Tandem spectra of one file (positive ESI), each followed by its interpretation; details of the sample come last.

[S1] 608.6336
(608.6336, 1000) [C40H82NO2+ (precursor)],(590.6244, 332) [C40H80NO+],(268.2996, 234) [C18H38N+],(340.3573, 97) [C22H46NO+],(240.2681, 40) [C16H34N+],(294.2140, 37),(293.2119, 33),(295.2168, 30),(286.3119, 30) [C18H40NO+],(368.3880, 28) [C24H50NO+],(296.2238, 17),(606.7130, 12),(258.2805, 10) [C16H36NO+]
Annotation: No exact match. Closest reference: Cer 40:0;O2 ([M+H]+ 624.6289), shifted by -15.9949 (-O). Formula C40H81NO2, [M+H]+. Probably one oxygen fewer (a deoxy form); the site is not known. Treat the relationship as a lead only. RT 8.9 min.

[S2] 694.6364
(659.5964, 1000) [C43H79O4+],(694.6312, 470) [C43H84NO5+ (precursor)],(579.5374, 423) [C37H71O4+],(395.3538, 146) [C25H47O3+],(397.3676, 139) [C25H49O3+],(337.2764, 103),(339.2891, 94) [C21H39O3+],(589.5146, 67),(265.2609, 65),(677.5980, 61),(409.3275, 58),(266.2690, 45),(395.3159, 39),(367.3195, 38)
Annotation: Ion C43H84NO5+, likely [M+NH4]+ of C43H80O5; structure open. (p = 0.94). RT 9.0 min.

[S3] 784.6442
(784.6487, 1000) [C49H86NO6+ (precursor)],(579.5256, 185),(463.3792, 144) [C29H51O4+],(184.0738, 101) [C9H12O4+•],(578.5195, 93),(601.5185, 86) [C39H69O4+],(487.3784, 82) [C31H51O4+],(599.5074, 76) [C39H67O4+],(767.6104, 59),(623.5056, 46) [C41H67O4+],(597.4893, 39) [C39H65O4+],(577.5163, 33) [C37H69O4+],(489.3946, 29) [C31H53O4+],(407.3126, 25),(437.3658, 19),(485.3593, 18),(337.2719, 18),(287.2408, 18)
Annotation: Formula only (level 4): ion C49H86NO6+; adduct uncertain. RT 9.0 min.

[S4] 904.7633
(904.7552, 1000) [C55H102NO8+ (precursor)],(631.4932, 775) [C39H67O6+],(577.5183, 487) [C37H69O4+],(605.4783, 478) [C37H65O6+],(869.7180, 229),(887.7320, 204) [C55H99O8+],(293.2120, 149) [C18H29O3+],(576.5068, 100),(630.4818, 77),(607.4835, 61),(606.4810, 60),(773.6183, 56),(613.4777, 46),(575.5036, 46) [C37H67O4+],(633.5030, 31),(275.2014, 27),(589.4738, 26),(629.4789, 24)
Annotation: Ion formula C55H102NO8+; adduct and structure open. (p = 0.99). RT 9.0 min.

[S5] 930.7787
(631.4931, 1000) [C39H67O6+],(930.7722, 969) [C57H104NO8+ (precursor)],(603.5337, 739) [C39H71O4+],(629.4783, 679) [C39H65O6+],(633.5081, 479) [C39H69O6+],(895.7352, 362) [C57H99O7+],(913.7482, 309) [C57H101O8+],(293.2119, 207) [C18H29O3+],(602.5231, 143),(630.4831, 116),(632.4984, 106),(799.6365, 90),(601.5198, 66) [C39H69O4+],(613.4782, 66),(615.4938, 47),(275.2010, 36),(612.4709, 33)
Annotation: Best ion formula, uncertain: C57H104NO8+. RT 9.1 min.

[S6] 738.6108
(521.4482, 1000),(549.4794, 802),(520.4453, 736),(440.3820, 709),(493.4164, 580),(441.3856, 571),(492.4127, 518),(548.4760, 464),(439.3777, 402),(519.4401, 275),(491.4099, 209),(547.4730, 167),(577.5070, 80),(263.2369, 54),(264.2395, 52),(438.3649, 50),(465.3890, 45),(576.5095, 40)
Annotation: Unknown. RT 9.2 min.

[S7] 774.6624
(774.6628, 1000) [C48H88NO6+ (precursor)],(477.3963, 261) [C30H53O4+],(599.5062, 126) [C39H67O4+],(757.6405, 104) [C48H85O6+],(756.5517, 78),(601.5234, 64) [C39H69O4+],(587.5045, 59) [C38H67O4+],(573.4902, 57) [C37H65O4+],(494.4968, 54) [C32H64NO2+],(475.3795, 46) [C30H51O4+],(479.4120, 44) [C30H55O4+],(489.3947, 40) [C31H53O4+],(741.5997, 38),(585.4889, 35) [C38H65O4+],(184.0746, 34) [C9H12O4+•],(503.4100, 34) [C32H55O4+],(571.4749, 28) [C37H63O4+],(491.4146, 27)
Annotation: Ion formula C48H88NO6+; adduct and structure open. (p = 0.99). RT 9.2 min.

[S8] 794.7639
(794.7597, 1000) [C50H100NO5+ (precursor)],(538.5204, 811) [C34H68NO3+],(776.7512, 589) [C50H98NO4+],(556.5305, 157) [C34H70NO4+],(520.5099, 79) [C34H66NO2+],(282.2802, 64) [C18H36NO+],(264.2698, 45) [C18H34N+],(566.5493, 30)
Annotation: Ion C50H100NO5+, likely [M+H]+ of C50H99NO5; structure open. (p = 0.98). RT 9.4 min.

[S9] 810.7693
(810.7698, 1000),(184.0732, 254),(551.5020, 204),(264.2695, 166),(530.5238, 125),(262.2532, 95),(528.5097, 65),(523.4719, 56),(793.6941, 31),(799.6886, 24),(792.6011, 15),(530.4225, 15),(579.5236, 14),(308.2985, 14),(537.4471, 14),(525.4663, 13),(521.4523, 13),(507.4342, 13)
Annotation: No confident match or formula. RT 9.7 min.

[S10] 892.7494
(619.5309, 1000) [C39H71O5+],(577.5201, 564) [C37H69O4+],(593.5147, 524) [C37H69O5+],(571.4731, 224) [C37H63O4+],(875.7201, 157) [C57H95O6+],(595.4727, 129) [C39H63O4+],(597.4879, 102) [C39H65O4+],(875.7665, 83),(591.4985, 64) [C37H67O5+],(623.5029, 61) [C41H67O4+],(573.4899, 44) [C37H65O4+],(579.5266, 43),(599.5057, 41) [C39H67O4+],(578.5225, 41),(605.5501, 35)
Annotation: Ion C57H98NO6+, likely [M+NH4]+ of C57H94O6; structure open. Class: Glycerolipids. (p = 0.97). RT 9.7 min.

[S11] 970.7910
(970.7849, 1000) [C63H104NO6+ (precursor)],(623.5027, 203) [C41H67O4+],(649.5212, 176) [C43H69O4+],(625.5243, 52),(953.7615, 49) [C63H101O6+],(673.5190, 44) [C45H69O4+],(337.2729, 36) [C21H37O3+],(953.7921, 30),(925.7360, 15) [C61H97O6+],(269.2297, 13),(599.4991, 13),(313.2528, 12) [C22H33O+],(925.7042, 9),(601.5148, 8),(651.5382, 8),(287.2341, 8),(935.7621, 7),(119.0898, 7)
Annotation: Ion formula C63H104NO6+; adduct and structure open. Class: Glycerolipids. (p = 0.99). RT 10.0 min.

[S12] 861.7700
(601.5160, 1000) [C34H69N2O6+],(549.4855, 991),(547.4699, 908),(575.5006, 861),(573.4854, 817),(263.2361, 184) [C18H31O+],(603.5323, 166),(265.2516, 162) [C18H33O+],(829.7272, 136),(211.2048, 122) [C14H27O+],(285.2408, 84),(245.2247, 76),(339.2892, 75) [C21H39O3+],(313.2699, 74),(237.2202, 74) [C16H29O+],(577.5214, 74) [C37H69O4+],(319.2643, 69) [C21H35O2+],(239.2339, 66)
Annotation: Ion formula C53H101N2O6+; adduct and structure open. This ion alone may not settle the call. (p = 0.92). RT 10.1 min.

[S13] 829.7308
(829.7259, 1000) [C53H97O6+ (precursor)],(573.4888, 118) [C37H65O4+],(601.5173, 116) [C39H69O4+],(811.7185, 70) [C53H95O5+],(549.4941, 31),(547.4756, 26) [C35H63O4+],(499.4570, 26),(575.5024, 18) [C37H67O4+],(545.4833, 18),(313.2723, 17) [C19H37O3+],(811.7717, 16),(551.5038, 15) [C35H67O4+],(299.1310, 11),(261.2247, 10),(517.4601, 10) [C34H61O3+],(317.2390, 9),(523.4794, 9),(264.2701, 7)
Annotation: Ion C53H97O6+, likely [M+H]+ of C53H96O6; structure open. Class: Glycerolipids. (p = 0.96). RT 10.2 min.

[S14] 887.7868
(575.5006, 1000),(599.5000, 938) [C34H67N2O6+],(601.5148, 710) [C34H69N2O6+],(573.4859, 538),(855.7459, 276),(263.2359, 192) [C18H31O+],(576.5219, 176) [C33H70NO6+],(577.5122, 156),(313.2724, 133) [C19H37O3+],(337.2722, 125),(239.2362, 108) [C16H31O+],(245.2249, 101),(607.5300, 86) [C38H71O5+],(319.2606, 80) [C16H35N2O4+],(605.5085, 74),(837.7274, 70),(339.2924, 62),(525.4724, 58)
Annotation: Ion formula C55H103N2O6+; adduct and structure open. This ion alone may not settle the call. (p = 0.92). RT 10.2 min.

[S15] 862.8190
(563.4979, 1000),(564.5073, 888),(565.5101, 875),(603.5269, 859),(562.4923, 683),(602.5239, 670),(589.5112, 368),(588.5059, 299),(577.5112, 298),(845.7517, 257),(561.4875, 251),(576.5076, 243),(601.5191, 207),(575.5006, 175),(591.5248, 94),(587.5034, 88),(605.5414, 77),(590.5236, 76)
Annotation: Unknown. RT 10.3 min.

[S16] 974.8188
(974.8236, 1000) [C63H108NO6+ (precursor)],(627.5358, 168) [C41H71O4+],(653.5555, 147),(601.5200, 146) [C39H69O4+],(546.4524, 113) [C34H60NO4+],(651.5396, 102) [C43H71O4+],(468.3869, 69) [C31H50NO2+],(957.7996, 69),(701.5516, 57) [C47H73O4+],(625.5164, 51) [C41H69O4+],(165.0916, 37) [C10H13O2+],(933.8196, 28) [C61H107NO5+•],(315.2729, 19),(603.5377, 18) [C39H71O4+],(313.2523, 18) [C22H33O+],(933.7694, 17),(971.7558, 17),(297.2578, 16) [C22H33+]
Annotation: Ion formula C63H108NO6+; adduct and structure open. (p = 0.94). RT 10.4 min.

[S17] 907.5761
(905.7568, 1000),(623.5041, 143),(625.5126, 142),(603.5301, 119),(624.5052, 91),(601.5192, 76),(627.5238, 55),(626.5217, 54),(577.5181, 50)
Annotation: No confident match or formula. RT 10.5 min.

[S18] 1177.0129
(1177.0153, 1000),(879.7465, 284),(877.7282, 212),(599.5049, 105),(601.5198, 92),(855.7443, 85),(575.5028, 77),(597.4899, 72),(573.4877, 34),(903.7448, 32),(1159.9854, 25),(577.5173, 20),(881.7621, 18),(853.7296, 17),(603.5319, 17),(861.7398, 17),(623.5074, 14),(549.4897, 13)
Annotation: No confident match or formula. RT 10.9 min.

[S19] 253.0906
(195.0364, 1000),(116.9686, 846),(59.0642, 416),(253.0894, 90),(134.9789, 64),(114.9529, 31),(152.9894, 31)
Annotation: Not annotated. RT 11.3 min.

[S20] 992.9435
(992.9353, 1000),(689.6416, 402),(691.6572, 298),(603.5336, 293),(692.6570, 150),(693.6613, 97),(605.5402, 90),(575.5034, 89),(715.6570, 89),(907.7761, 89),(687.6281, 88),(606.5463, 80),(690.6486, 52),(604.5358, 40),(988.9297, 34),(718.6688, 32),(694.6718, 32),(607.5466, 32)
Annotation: No confident match or formula. RT 11.5 min.

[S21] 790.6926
(790.6921, 1000) [C49H92NO6+ (precursor)],(601.5248, 251),(491.4147, 248),(493.4240, 225) [C31H57O4+],(605.5513, 173) [C39H73O4+],(519.4417, 29) [C33H59O4+],(184.0750, 27) [C12H10NO+],(573.4852, 24) [C37H65O4+],(575.5013, 23) [C37H67O4+],(547.4721, 23) [C35H63O4+],(517.4376, 22),(773.6791, 21),(545.4483, 19),(573.5050, 16),(772.6705, 15),(605.5278, 15),(404.2979, 14) [C28H38NO+],(495.4462, 12)
Annotation: Ion formula C49H92NO6+; adduct and structure open. (p = 0.97). RT 11.8 min.

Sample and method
Species named by the depositors: Homo sapiens/Rattus norvegicus
Run details: method: QTOF positive mode
Title: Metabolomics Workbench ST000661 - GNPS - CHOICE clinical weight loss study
